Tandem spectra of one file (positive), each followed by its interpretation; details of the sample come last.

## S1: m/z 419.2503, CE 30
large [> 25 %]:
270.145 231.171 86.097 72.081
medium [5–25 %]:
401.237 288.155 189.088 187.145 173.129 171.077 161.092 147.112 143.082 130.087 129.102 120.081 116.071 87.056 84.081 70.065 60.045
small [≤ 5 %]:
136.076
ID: C18H35N4O7+; most likely C18H34N4O7 as [M+H]+. No structure assigned. It comes off at 407 s.
Ranked candidates for C18H34N4O7 [M+H]+: CC(C)CC(NC(=O)C(NC(=O)C(NC(=O)C(N)CO)C(C)O)C(C)C)C(=O)O: 0.22; CCC(C)C(NC(=O)C(NC(=O)C(NC(=O)C(N)CO)C(C)O)C(C)C)C(=O)O (in silico): 0.03; not listed: 0.75
Peaks: 60.045 C2H6NO+; 70.065 C4H8N+; 72.081 C4H10N+; 84.081 C5H10N+; 86.097 C5H12N+; 87.056 C3H7N2O+; 116.071 C5H10NO2+; 120.081 C8H10N+; 129.102 C6H13N2O+; 130.087 C6H12NO2+; 136.076 C8H10NO+; 143.082 C6H11N2O2+; 147.112 C6H15N2O2+; 161.092 C6H13N2O3+; 171.077 C7H11N2O3+; 173.129 C8H17N2O2+; 187.145 C9H19N2O2+; 189.088 C7H13N2O4+; 231.171 C11H23N2O3+ (C7H12N2O4 lost); 270.145 C12H20N3O4+ (C6H15NO3 lost); 288.155 C12H22N3O5+ (C6H13NO2 lost)

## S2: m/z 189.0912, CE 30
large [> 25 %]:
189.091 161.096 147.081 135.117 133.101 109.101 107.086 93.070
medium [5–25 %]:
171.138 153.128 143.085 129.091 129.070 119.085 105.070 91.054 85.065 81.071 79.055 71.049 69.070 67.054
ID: Composition C12H13O2+; not identified further. It comes off at 408 s.
Peaks: 67.054 C5H7+ (C7H6O2 lost); 69.070 C5H9+ (C7H4O2 lost); 71.049 C4H7O+ (C8H6O lost); 79.055 C6H7+ (C6H6O2 lost); 81.071 C6H9+ (C6H4O2 lost); 85.065 C5H9O+ (C7H4O lost); 91.054 C7H7+ (C5H6O2 lost); 93.070 C7H9+ (C5H4O2 lost); 105.070 C8H9+ (C4H4O2 lost); 107.086 C8H11+ (C4H2O2 lost); 119.085 C9H11+ (C3H2O2 lost); 129.070 C10H9+ (C2H4O2 lost); 133.101 C10H13+ (C2O2 lost); 143.085 C11H11+ (CH2O2 lost); 147.081 C10H11O+ (C2H2O lost); 161.096 C11H13O+ (CO lost); 189.091 C12H13O2+ precursor

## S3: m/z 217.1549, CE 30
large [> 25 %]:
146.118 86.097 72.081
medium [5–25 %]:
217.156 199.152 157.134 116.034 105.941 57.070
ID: C10H21N2O3+; most likely C10H20N2O3 as [M+H]+. No structure assigned. It comes off at 408 s.
Peaks: 57.070 C4H9+ (C6H12N2O3 lost); 72.081 C4H10N+ (C6H11NO3 lost); 86.097 C5H12N+ (C5H9NO3 lost); 116.034 C4H6NO3+ (C6H15N lost); 146.118 C7H16NO2+ (C3H5NO lost); 157.134 C8H17N2O+ (C2H4O2 lost); 217.156 C10H21N2O3+ precursor

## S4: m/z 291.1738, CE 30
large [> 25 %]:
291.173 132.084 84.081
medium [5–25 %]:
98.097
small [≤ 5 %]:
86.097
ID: Level 3: related to the [M+H]+ ion of Met-Leu, CSCCC(N)C(=O)NC(CC(C)C)C(=O)O, with +C2H4 (+28.0313 Da). Formula C13H26N2O3S, [M+H]+. The link is tentative. It comes off at 409 s.
Peaks: 84.081 C5H10N+; 86.097 C5H12N+; 98.097 C6H12N+ (C7H15NO3S lost); 132.084 C6H14NS+ (C7H13NO3 lost); 291.173 C13H27N2O3S+ precursor

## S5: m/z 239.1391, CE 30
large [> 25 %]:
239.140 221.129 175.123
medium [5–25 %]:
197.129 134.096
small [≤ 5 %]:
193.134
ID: Composition C12H19N2O3+; not identified further. It comes off at 410 s.
Peaks: 134.096 C9H12N+ (C3H7NO3 lost); 175.123 C11H15N2+ (CH2O2 + H2O lost); 193.134 C11H17N2O+ (CH2O2 lost); 197.129 C10H17N2O2+ (C2H2O lost); 221.129 C12H17N2O2+ (H2O lost); 239.140 C12H19N2O3+ precursor

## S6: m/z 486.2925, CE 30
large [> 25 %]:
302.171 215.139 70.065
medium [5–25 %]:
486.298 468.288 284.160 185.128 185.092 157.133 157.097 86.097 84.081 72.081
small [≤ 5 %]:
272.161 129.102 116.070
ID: C22H40N5O7+; most likely C22H39N5O7 as [M+H]+. No structure assigned. It comes off at 410 s.
Ranked candidates for C22H39N5O7 [M+H]+: CC(C)CC(NC(=O)C(C)N)C(=O)NC(CO)C(=O)N1CCCC1C(=O)NC(C(=O)O)C(C)C (in silico): 0.06; CC(C)CC(N)C(=O)NC(C)C(=O)NC(CO)C(=O)N1CCCC1C(=O)NC(C(=O)O)C(C)C (in silico): 0.06; not listed: 0.88
Peaks: 70.065 C4H8N+; 72.081 C4H10N+; 84.081 C5H10N+; 86.097 C5H12N+; 116.070 C5H10NO2+; 129.102 C6H13N2O+; 157.097 C7H13N2O2+; 157.133 C8H17N2O+; 185.092 C8H13N2O3+; 185.128 C9H17N2O2+; 215.139 C10H19N2O3+; 272.161 C12H22N3O4+; 284.160 C13H22N3O4+; 302.171 C13H24N3O5+ (C9H16N2O2 lost); 486.298 C22H40N5O7+ precursor

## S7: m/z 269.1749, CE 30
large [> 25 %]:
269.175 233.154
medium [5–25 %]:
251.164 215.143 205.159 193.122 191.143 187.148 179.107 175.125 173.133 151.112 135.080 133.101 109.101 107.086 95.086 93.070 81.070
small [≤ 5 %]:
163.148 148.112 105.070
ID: Composition C15H25O4+; not identified further. It comes off at 412 s.
Peaks: 81.070 C6H9+ (C9H16O4 lost); 93.070 C7H9+ (C8H16O4 lost); 95.086 C7H11+ (C8H14O4 lost); 105.070 C8H9+ (C7H16O4 lost); 107.086 C8H11+ (C7H14O4 lost); 109.101 C8H13+ (C7H12O4 lost); 133.101 C10H13+ (C5H12O4 lost); 135.080 C9H11O+ (C6H14O3 lost); 151.112 C10H15O+ (C5H10O3 lost); 163.148 C12H19+ (C3H6O4 lost); 173.133 C13H17+ (C2H8O4 lost); 179.107 C11H15O2+ (C4H10O2 lost); 187.148 C14H19+ (CH6O4 lost); 191.143 C13H19O+ (C2H6O3 lost); 193.122 C12H17O2+ (C3H8O2 lost); 205.159 C14H21O+ (CH2O2 + H2O lost); 215.143 C15H19O+ (3 H2O lost); 233.154 C15H21O2+ (2 H2O lost); 251.164 C15H23O3+ (H2O lost); 269.175 C15H25O4+ precursor

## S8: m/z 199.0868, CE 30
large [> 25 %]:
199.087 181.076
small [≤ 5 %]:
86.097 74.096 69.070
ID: C12H11N2O+; most likely C12H10N2O as [M+H]+. No structure assigned. It comes off at 412 s.
Ranked candidates for C12H10N2O [M+H]+: OCc1nccc2c1[nH]c1ccccc12: 0.18; 9H-pyrido[3,4-b]indol-3-ylmethanol, OCc1cc2c(cn1)[nH]c1ccccc12: 0.09; not listed: 0.73
Peaks: 181.076 C12H9N2+ (H2O lost); 199.087 C12H11N2O+ precursor

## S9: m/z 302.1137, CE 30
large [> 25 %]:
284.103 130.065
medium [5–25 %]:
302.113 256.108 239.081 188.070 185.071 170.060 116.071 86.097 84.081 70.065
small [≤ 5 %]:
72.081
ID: Formula only (level 4): C15H15N3O4, [M+H]+. It comes off at 412 s.
Peaks: 70.065 C4H8N+; 72.081 C4H10N+; 84.081 C5H10N+; 116.071 C5H10NO2+ (C10H6N2O2 lost); 130.065 C9H8N+ (C6H8N2O4 lost); 170.060 C11H8NO+ (C4H8N2O3 lost); 185.071 C11H9N2O+ (C4H7NO3 lost); 188.070 C11H10NO2+ (C4H6N2O2 lost); 239.081 C14H11N2O2+ (CH5NO2 lost); 256.108 C14H14N3O2+ (CH2O2 lost); 284.103 C15H14N3O3+ (H2O lost); 302.113 C15H16N3O4+ precursor

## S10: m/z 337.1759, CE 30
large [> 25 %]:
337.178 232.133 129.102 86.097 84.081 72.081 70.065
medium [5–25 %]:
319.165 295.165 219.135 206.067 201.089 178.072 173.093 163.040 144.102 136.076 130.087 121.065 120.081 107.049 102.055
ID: C17H25N2O5+; most likely C17H24N2O5 as [M+H]+. No structure assigned. It comes off at 413 s.
Ranked candidates for C17H24N2O5 [M+H]+: CC(=O)NC(CCCCNC(=O)CCc1ccc(O)cc1)C(=O)O (in silico): 0.13; CC(=O)NC(CCCCNC(Cc1ccccc1)C(=O)O)C(=O)O: 0.08; not listed: 0.79
Peaks: 70.065 C4H8N+; 72.081 C4H10N+; 84.081 C5H10N+; 86.097 C5H12N+; 102.055 C4H8NO2+; 107.049 C7H7O+; 120.081 C8H10N+; 121.065 C8H9O+; 129.102 C6H13N2O+; 130.087 C6H12NO2+; 136.076 C8H10NO+; 144.102 C7H14NO2+ (C10H11NO3 lost); 163.040 C9H7O3+ (C8H18N2O2 lost); 173.093 C7H13N2O3+ (C10H12O2 lost); 219.135 C9H19N2O4+ (C8H6O lost); 232.133 C14H18NO2+ (C3H7NO3 lost); 295.165 C15H23N2O4+ (C2H2O lost); 319.165 C17H23N2O4+ (H2O lost); 337.178 C17H25N2O5+ precursor

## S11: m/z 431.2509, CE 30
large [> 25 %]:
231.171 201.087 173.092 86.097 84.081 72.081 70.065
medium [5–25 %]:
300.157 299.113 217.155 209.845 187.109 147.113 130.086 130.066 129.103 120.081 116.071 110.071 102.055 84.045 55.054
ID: C19H35N4O7+; most likely C19H34N4O7 as [M+H]+. No structure assigned. It comes off at 413 s.
Peaks: 55.054 C4H7+; 70.065 C4H8N+; 72.081 C4H10N+; 84.045 C4H6NO+; 84.081 C5H10N+; 86.097 C5H12N+; 102.055 C4H8NO2+; 110.071 C5H8N3+; 116.071 C5H10NO2+; 120.081 C8H10N+; 129.103 C6H13N2O+; 130.066 C9H8N+; 130.086 C6H12NO2+; 147.113 C6H15N2O2+; 173.092 C7H13N2O3+; 187.109 C8H15N2O3+; 201.087 C8H13N2O4+; 217.155 C10H21N2O3+; 231.171 C11H23N2O3+; 299.113 C14H19O7+ (C5H16N4 lost); 300.157 C15H24O6+•

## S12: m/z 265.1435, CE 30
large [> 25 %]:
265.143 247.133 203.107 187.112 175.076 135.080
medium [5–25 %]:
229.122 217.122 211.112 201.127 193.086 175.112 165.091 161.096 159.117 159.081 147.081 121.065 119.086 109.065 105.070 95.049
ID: Composition C15H21O4+; not identified further. It comes off at 414 s.
Peaks: 95.049 C6H7O+ (C9H14O3 lost); 105.070 C8H9+ (C7H12O4 lost); 109.065 C7H9O+ (C8H12O3 lost); 119.086 C9H11+ (C6H10O4 lost); 121.065 C8H9O+ (C7H12O3 lost); 135.080 C9H11O+ (C6H10O3 lost); 147.081 C10H11O+ (C5H10O3 lost); 159.081 C11H11O+ (C4H10O3 lost); 159.117 C12H15+ (C3H6O4 lost); 161.096 C11H13O+ (C4H8O3 lost); 165.091 C10H13O2+ (C5H8O2 lost); 175.076 C11H11O2+ (C4H10O2 lost); 175.112 C12H15O+ (C3H6O3 lost); 187.112 C13H15O+ (C2H6O3 lost); 193.086 C11H13O3+ (C4H8O lost); 201.127 C14H17O+ (CH2O2 + H2O lost); 203.107 C13H15O2+ (C2H6O2 lost); 211.112 C15H15O+ (3 H2O lost); 217.122 C14H17O2+ (CH4O2 lost); 229.122 C15H17O2+ (2 H2O lost); 247.133 C15H19O3+ (H2O lost); 265.143 C15H21O4+ precursor

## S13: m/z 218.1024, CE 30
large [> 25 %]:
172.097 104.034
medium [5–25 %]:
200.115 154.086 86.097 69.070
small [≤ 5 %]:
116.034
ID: C9H16NO5+; most likely C9H15NO5 as [M+H]+. No structure assigned. It comes off at 415 s.
Ranked candidates for C9H15NO5 [M+H]+: 2-[(2-carboxyacetyl)amino]-3-methylpentanoic acid, CCC(C)C(NC(=O)CC(=O)O)C(=O)O (in silico): 0.19; not listed: 0.81
Peaks: 69.070 C5H9+ (C4H7NO5 lost); 86.097 C5H12N+ (C4H4O5 lost); 104.034 C3H6NO3+ (C6H10O2 lost); 116.034 C4H6NO3+ (C5H10O2 lost); 154.086 C8H12NO2+ (CH2O2 + H2O lost); 172.097 C8H14NO3+ (CH2O2 lost)

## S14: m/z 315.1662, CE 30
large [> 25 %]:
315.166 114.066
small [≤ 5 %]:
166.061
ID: C13H23N4O5+; most likely C13H22N4O5 as [M+H]+. No structure assigned. It comes off at 415 s.
Peaks: 114.066 C4H8N3O+; 166.061 C7H8N3O2+ (C6H15NO3 lost); 315.166 C13H23N4O5+ precursor

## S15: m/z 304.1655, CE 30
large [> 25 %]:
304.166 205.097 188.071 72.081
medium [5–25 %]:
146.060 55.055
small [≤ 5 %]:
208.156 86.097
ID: Level 2: Val-trp | C16H21N3O3 | [M+H]+ | CC(C)C(N)C(=O)NC(Cc1c[nH]c2ccccc12)C(=O)O No standard was run, so an isomer is possible. It comes off at 415 s.
Peaks: 55.055 C4H7+; 72.081 C4H10N+ valine immonium; 86.097 C5H12N+; 146.060 C9H8NO+ (C7H14N2O2 lost); 188.071 C11H10NO2+ (C5H12N2O lost); 205.097 C11H13N2O2+ (C5H9NO lost); 304.166 C16H22N3O3+ precursor

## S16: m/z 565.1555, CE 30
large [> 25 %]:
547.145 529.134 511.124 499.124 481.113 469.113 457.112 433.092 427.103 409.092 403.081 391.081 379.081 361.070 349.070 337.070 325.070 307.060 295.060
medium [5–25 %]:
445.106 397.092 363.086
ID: [M+H]+ of Isoschaftoside (C26H28O14); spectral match. O=c1cc(-c2ccc(O)cc2)oc2c(C3OC(CO)C(O)C(O)C3O)c(O)c(C3OCC(O)C(O)C3O)c(O)c12 Isomers are not excluded. It comes off at 415 s.
Peaks: 295.060 C17H11O5+; 307.060 C18H11O5+; 325.070 C18H13O6+; 337.070 C19H13O6+; 397.092 C21H17O8+ (C5H12O6 lost); 403.081 C23H15O7+ (C3H14O7 lost); 427.103 C22H19O9+ (C4H10O5 lost); 433.092 C24H17O8+ (C2H12O6 lost); 469.113 C24H21O10+ (C2H8O4 lost); 481.113 C25H21O10+ (CH8O4 lost); 499.124 C25H23O11+ (CH6O3 lost); 511.124 C26H23O11+ (3 H2O lost); 529.134 C26H25O12+ (2 H2O lost); 547.145 C26H27O13+ (H2O lost)

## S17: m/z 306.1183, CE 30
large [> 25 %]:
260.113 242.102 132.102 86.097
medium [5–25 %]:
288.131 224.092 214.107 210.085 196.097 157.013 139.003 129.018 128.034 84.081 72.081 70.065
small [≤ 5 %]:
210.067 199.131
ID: Composition C12H20NO8+; not identified further. It comes off at 415 s.
Peaks: 70.065 C4H8N+; 72.081 C4H10N+; 84.081 C5H10N+; 86.097 C5H12N+; 128.034 C5H6NO3+ (C7H14O5 lost); 129.018 C5H5O4+ (C7H15NO4 lost); 132.102 C6H14NO2+ (C6H6O6 lost); 157.013 C6H5O5+ (C6H15NO3 lost); 196.097 C10H14NO3+ (C2H6O5 lost); 214.107 C10H16NO4+ (C2H4O4 lost); 224.092 C11H14NO4+ (CH6O4 lost); 242.102 C11H16NO5+ (CH2O2 + H2O lost); 260.113 C11H18NO6+ (CH2O2 lost)

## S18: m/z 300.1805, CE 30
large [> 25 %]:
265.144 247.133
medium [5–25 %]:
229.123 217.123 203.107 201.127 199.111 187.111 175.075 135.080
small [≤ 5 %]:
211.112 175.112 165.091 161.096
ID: Composition C15H26NO5+; not identified further. It comes off at 416 s.
Peaks: 135.080 C9H11O+ (C6H15NO4 lost); 161.096 C11H13O+ (C4H13NO4 lost); 165.091 C10H13O2+ (C5H13NO3 lost); 175.112 C12H15O+ (C3H11NO4 lost); 187.111 C13H15O+ (C2H11NO4 lost); 199.111 C14H15O+ (CH11NO4 lost); 201.127 C14H17O+ (CH9NO4 lost); 203.107 C13H15O2+ (C2H11NO3 lost); 211.112 C15H15O+ (H11NO4 lost); 217.123 C14H17O2+ (CH9NO3 lost); 229.123 C15H17O2+ (H9NO3 lost); 247.133 C15H19O3+ (2 H2O + NH3 lost); 265.144 C15H21O4+ (H2O + NH3 lost)

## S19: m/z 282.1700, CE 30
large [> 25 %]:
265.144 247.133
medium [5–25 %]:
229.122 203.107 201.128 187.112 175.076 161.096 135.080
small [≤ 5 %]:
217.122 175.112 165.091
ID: C15H24NO4+; most likely C15H20O4 as [M+NH4]+. No structure assigned. Class: Prenol lipids. It comes off at 416 s.
Peaks: 135.080 C9H11O+ (C6H13NO3 lost); 161.096 C11H13O+ (C4H11NO3 lost); 165.091 C10H13O2+ (C5H11NO2 lost); 175.112 C12H15O+ (C3H9NO3 lost); 187.112 C13H15O+ (C2H9NO3 lost); 201.128 C14H17O+ (CH7NO3 lost); 203.107 C13H15O2+ (C2H9NO2 lost); 217.122 C14H17O2+ (CH7NO2 lost); 229.122 C15H17O2+ (2 H2O + NH3 lost); 247.133 C15H19O3+ (H2O + NH3 lost); 265.144 C15H21O4+ (NH3 lost)

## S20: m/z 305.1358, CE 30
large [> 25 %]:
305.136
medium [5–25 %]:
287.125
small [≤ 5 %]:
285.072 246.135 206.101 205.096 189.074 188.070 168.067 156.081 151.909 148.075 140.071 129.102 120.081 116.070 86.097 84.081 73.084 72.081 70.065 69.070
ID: Level 4: C13H16N6O3 | [M+H]+. It comes off at 417 s.
Peaks: 69.070 C5H9+; 70.065 C4H8N+; 72.081 C4H10N+; 84.081 C5H10N+; 86.097 C5H12N+; 120.081 C8H10N+ (C5H7N5O3 lost); 129.102 C6H13N2O+ (C7H4N4O2 lost); 140.071 C7H10NO2+ (C6H7N5O lost); 148.075 C9H10NO+ (C4H7N5O2 lost); 205.096 C9H11N5O+•; 246.135 C12H16N5O+ (CHNO2 lost); 287.125 C13H15N6O2+ (H2O lost); 305.136 C13H17N6O3+ precursor

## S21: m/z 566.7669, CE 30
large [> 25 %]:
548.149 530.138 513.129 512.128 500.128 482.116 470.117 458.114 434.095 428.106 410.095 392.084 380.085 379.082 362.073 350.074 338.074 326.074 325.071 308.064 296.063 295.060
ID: Not annotated. It comes off at 418 s.

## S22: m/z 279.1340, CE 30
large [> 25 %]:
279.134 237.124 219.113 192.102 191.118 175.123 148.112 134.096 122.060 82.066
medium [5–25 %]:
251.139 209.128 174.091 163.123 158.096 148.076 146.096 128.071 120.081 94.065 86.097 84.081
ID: Best ion formula, uncertain: C14H19N2O4+. It comes off at 418 s.
Peaks: 82.066 C5H8N+ (C9H11NO4 lost); 84.081 C5H10N+ (C9H9NO4 lost); 86.097 C5H12N+ (C9H7NO4 lost); 94.065 C6H8N+ (C8H11NO4 lost); 120.081 C8H10N+ (C6H9NO4 lost); 122.060 C7H8NO+ (C7H11NO3 lost); 128.071 C6H10NO2+ (C8H9NO2 lost); 134.096 C9H12N+ (C5H7NO4 lost); 146.096 C10H12N+ (C4H7NO4 lost); 148.076 C9H10NO+ (C5H9NO3 lost); 148.112 C10H14N+ (C4H5NO4 lost); 158.096 C11H12N+ (C3H7NO4 lost); 163.123 C10H15N2+ (C4H4O4 lost); 174.091 C11H12NO+ (C3H7NO3 lost); 175.123 C11H15N2+ (C3H4O4 lost); 191.118 C11H15N2O+ (C3H4O3 lost); 192.102 C11H14NO2+ (C3H5NO2 lost); 209.128 C11H17N2O2+ (C3H2O2 lost); 219.113 C12H15N2O2+ (C2H4O2 lost); 237.124 C12H17N2O3+ (C2H2O lost); 251.139 C13H19N2O3+ (CO lost); 279.134 C14H19N2O4+ precursor

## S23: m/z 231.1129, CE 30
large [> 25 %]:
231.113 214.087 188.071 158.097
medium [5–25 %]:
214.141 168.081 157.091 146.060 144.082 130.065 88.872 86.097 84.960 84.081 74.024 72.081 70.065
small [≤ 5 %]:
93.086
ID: Level 2: Tetrahydroharman-3-carboxylic acid | C13H14N2O2 | [M+H]+ | CC1NC(C(=O)O)Cc2c1[nH]c1ccccc21. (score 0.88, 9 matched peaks). It comes off at 418 s.
Peaks: 74.024 C2H4NO2+ (C11H11N lost); 130.065 C9H8N+ indolylmethyl (quinolinium); 144.082 C10H10N+ (C3H5NO2 lost); 146.060 C9H8NO+ (C4H7NO lost); 158.097 C11H12N+ (C2H3NO2 lost); 168.081 C12H10N+ (CH5NO2 lost); 188.071 C11H10NO2+ (C2H5N lost); 214.087 C13H12NO2+ (NH3 lost); 231.113 C13H15N2O2+ precursor

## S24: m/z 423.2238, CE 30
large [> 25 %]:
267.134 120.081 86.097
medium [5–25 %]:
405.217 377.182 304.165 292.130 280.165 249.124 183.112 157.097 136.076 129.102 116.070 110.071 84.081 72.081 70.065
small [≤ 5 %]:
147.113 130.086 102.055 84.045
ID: C20H31N4O6+; most likely C20H30N4O6 as [M+H]+. No structure assigned. It comes off at 420 s.
Peaks: 70.065 C4H8N+; 72.081 C4H10N+; 84.045 C4H6NO+; 84.081 C5H10N+; 86.097 C5H12N+; 102.055 C4H8NO2+; 110.071 C5H8N3+; 116.070 C5H10NO2+; 120.081 C8H10N+; 129.102 C6H13N2O+; 130.086 C6H12NO2+; 136.076 C8H10NO+; 147.113 C6H15N2O2+; 157.097 C7H13N2O2+; 183.112 C9H15N2O2+; 249.124 C13H17N2O3+ (C7H14N2O3 lost); 267.134 C13H19N2O4+ (C7H12N2O2 lost); 280.165 C14H22N3O3+ (C6H9NO3 lost); 292.130 C14H18N3O4+ (C6H13NO2 lost); 304.165 C16H22N3O3+ (C4H9NO3 lost); 377.182 C18H25N4O5+ (C2H6O lost)

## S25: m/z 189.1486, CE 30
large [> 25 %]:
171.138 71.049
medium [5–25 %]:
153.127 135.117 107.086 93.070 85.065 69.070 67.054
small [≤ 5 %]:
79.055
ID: C10H21O3+; most likely C10H20O3 as [M+H]+. No structure assigned. It comes off at 422 s.
Ranked candidates for C10H20O3 [M+H]+: 10-Hydroxydecanoic acid, O=C(O)CCCCCCCCCO: 0.06; 2,6-Dimethyl-7-octene-2,3,6-triol, C=CC(C)(O)CCC(O)C(C)(C)O: 0.04; not listed: 0.90
Peaks: 67.054 C5H7+ (C5H14O3 lost); 69.070 C5H9+ (C5H12O3 lost); 71.049 C4H7O+ (C6H14O2 lost); 79.055 C6H7+ (C4H14O3 lost); 85.065 C5H9O+ (C5H12O2 lost); 93.070 C7H9+ (C3H12O3 lost); 107.086 C8H11+ (C2H10O3 lost); 135.117 C10H15+ (3 H2O lost); 153.127 C10H17O+ (2 H2O lost); 171.138 C10H19O2+ (H2O lost)

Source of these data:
MS platform: Thermo Q Exactive Orbitrap
Preparation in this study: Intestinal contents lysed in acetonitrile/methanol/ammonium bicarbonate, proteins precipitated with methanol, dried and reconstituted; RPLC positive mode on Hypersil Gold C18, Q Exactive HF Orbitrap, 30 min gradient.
Sample: run type: pooled QC; material: Feces; chromatography: Reversed phase; Thermo Hypersil GOLD aQ (100 x 2.1mm,1.9um)
Study: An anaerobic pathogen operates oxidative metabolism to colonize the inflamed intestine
